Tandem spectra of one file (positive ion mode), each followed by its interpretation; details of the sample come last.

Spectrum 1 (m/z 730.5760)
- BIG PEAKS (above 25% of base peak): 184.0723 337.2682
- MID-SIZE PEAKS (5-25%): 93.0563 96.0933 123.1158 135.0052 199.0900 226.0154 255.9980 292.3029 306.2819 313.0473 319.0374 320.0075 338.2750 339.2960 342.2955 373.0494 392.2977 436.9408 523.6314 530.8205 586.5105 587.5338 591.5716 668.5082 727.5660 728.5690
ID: The ion is best explained as C41H81NO7P+. RT 169 s.
Assigned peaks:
591.5716: C39H75O3+ (C2H6NO4P lost)
123.1158: C9H15+
93.0563: C6H7N+•

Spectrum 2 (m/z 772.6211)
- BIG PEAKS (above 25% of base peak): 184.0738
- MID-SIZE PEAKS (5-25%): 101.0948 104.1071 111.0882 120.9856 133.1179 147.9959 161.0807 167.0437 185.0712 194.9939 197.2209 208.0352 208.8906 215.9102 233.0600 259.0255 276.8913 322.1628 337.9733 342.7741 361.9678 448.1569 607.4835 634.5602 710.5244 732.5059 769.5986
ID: Level 3: PC O-36:2 | C44H86NO7P | [M+H]+. RT 207 s.
Assigned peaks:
161.0807: C7H13O4+
104.1071: C5H14NO+

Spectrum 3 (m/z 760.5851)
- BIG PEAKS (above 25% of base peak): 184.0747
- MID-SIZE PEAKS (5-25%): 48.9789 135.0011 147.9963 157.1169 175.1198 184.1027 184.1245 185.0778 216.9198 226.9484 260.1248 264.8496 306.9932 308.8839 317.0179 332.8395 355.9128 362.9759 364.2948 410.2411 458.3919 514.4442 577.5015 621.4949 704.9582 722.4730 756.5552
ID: Level 3: PC 34:1 | C42H82NO8P | [M+H]+. RT 221 s.
Assigned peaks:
514.4442: C30H60NO5+
364.2948: C19H43NO3P+
260.1248: C8H23NO6P+

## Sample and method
Mass spectrometer: maXis
This injection: method: C18 reversed-phase, positive ESI, maXis qTOF; run type: blank
Dataset: Cross Sectional CF Sputum Samples
